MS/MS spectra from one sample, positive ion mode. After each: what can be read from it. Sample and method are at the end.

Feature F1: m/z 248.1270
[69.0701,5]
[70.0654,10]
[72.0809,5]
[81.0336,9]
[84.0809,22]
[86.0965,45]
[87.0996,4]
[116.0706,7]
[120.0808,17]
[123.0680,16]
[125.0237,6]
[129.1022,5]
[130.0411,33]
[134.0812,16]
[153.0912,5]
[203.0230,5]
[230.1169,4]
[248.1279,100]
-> Best ion formula, uncertain: C14H18NO3+. Another ion of the same compound would help confirm this. Estimated probability 0.70. Retention 45 s.
Peak assignments: 248.1279 precursor | 230.1169 C14H16NO2+ | 153.0912 C9H13O2+ | 134.0812 C5H12NO3+ | 130.0411 C9H6O+• | 125.0237 C6H5O3+ | 123.0680 C7H9NO+• | 120.0808 C8H10N+ | 116.0706 C5H10NO2+ | 86.0965 C5H12N+ | 84.0809 C5H10N+ | 81.0336 C5H5O+ | 72.0809 C4H10N+ | 70.0654 C4H8N+ | 69.0701 C5H9+

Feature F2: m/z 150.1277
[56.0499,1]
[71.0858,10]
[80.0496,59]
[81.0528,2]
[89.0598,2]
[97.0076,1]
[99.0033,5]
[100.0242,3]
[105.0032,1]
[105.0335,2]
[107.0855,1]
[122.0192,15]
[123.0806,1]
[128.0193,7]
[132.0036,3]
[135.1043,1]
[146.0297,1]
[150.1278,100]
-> Composition C10H16N+; not identified further. Estimated probability 0.94. Retention 44 s.
Peak assignments: 150.1278 precursor | 80.0496 C5H6N+ | 71.0858 C5H11+

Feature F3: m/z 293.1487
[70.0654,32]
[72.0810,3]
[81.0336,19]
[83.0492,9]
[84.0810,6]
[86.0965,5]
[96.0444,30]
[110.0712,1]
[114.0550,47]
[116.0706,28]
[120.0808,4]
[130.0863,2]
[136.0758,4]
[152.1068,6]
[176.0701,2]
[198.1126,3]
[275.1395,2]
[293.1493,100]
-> Best formula C15H20N2O4 as [M+H]+; not identified further. Retention 43 s.
Peak assignments: 293.1493 precursor | 198.1126 C10H16NO3+ | 152.1068 C9H14NO+ | 136.0758 C8H10NO+ | 120.0808 C8H10N+ | 116.0706 C5H10NO2+ | 114.0550 C5H8NO2+ | 96.0444 C5H6NO+ | 86.0965 C5H12N+ | 84.0810 C5H10N+ | 83.0492 C5H7O+ | 81.0336 C5H5O+ | 72.0810 C4H10N+ | 70.0654 C4H8N+

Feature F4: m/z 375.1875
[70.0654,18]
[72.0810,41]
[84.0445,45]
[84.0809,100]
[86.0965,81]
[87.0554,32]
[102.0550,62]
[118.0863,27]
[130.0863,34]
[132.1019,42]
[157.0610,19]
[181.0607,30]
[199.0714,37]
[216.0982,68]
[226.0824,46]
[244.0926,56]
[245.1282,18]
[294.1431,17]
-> C15H27N4O7+; most likely C15H26N4O7 as [M+H]+. No structure assigned. Estimated probability 0.97. Retention 44 s.
Possible structures for C15H26N4O7 [M+H]+ (probability): 0.09 Asn-Glu-Ile, CCC(C)C(NC(=O)C(CCC(=O)O)NC(=O)C(N)CC(N)=O)C(=O)O | 0.06 Asn-Glu-Leu, CC(C)CC(NC(=O)C(CCC(=O)O)NC(=O)C(N)CC(N)=O)C(=O)O | 0.85 other
Peak assignments: 245.1282 C14H17N2O2+ | 244.0926 C9H14N3O5+ | 226.0824 C9H12N3O4+ | 216.0982 C8H14N3O4+ | 199.0714 C8H11N2O4+ | 181.0607 C8H9N2O3+ | 157.0610 C6H9N2O3+ | 132.1019 C6H14NO2+ | 130.0863 C6H12NO2+ | 118.0863 C5H12NO2+ | 102.0550 C4H8NO2+ | 87.0554 C3H7N2O+ | 86.0965 C5H12N+ | 84.0809 C5H10N+ | 84.0445 C4H6NO+ | 72.0810 C4H10N+ | 70.0654 C4H8N+

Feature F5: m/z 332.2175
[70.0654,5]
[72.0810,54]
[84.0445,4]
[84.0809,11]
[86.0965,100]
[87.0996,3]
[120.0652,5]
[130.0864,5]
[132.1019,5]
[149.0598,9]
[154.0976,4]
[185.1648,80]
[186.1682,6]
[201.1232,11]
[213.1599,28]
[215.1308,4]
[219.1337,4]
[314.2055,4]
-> C15H30N3O5+; most likely C15H29N3O5 as [M+H]+. No structure assigned. Estimated probability 0.98. Retention 44 s.
Possible structures for C15H29N3O5 [M+H]+ (probability): 0.09 Leu-Val-Thr, CC(C)CC(N)C(=O)NC(C(=O)NC(C(=O)O)C(C)O)C(C)C | 0.03 Ile-Val-Thr, CCC(C)C(N)C(=O)NC(C(=O)NC(C(=O)O)C(C)O)C(C)C | 0.88 other
Peak assignments: 219.1337 C9H19N2O4+ | 213.1599 C11H21N2O2+ | 201.1232 C9H17N2O3+ | 185.1648 C10H21N2O+ | 149.0598 C9H9O2+ | 132.1019 C6H14NO2+ | 130.0864 C6H12NO2+ | 120.0652 C4H10NO3+ | 86.0965 C5H12N+ | 84.0809 C5H10N+ | 72.0810 C4H10N+ | 70.0654 C4H8N+

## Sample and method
Sample origin: Homo sapiens
Instrument: Q Exactive
Material: stool
Method: C18 RP UHPLC positive, Q Exactive
Treatment: stored dry (no buffer)
Title: Neurogerm Core buffer-stored samples.
Accession: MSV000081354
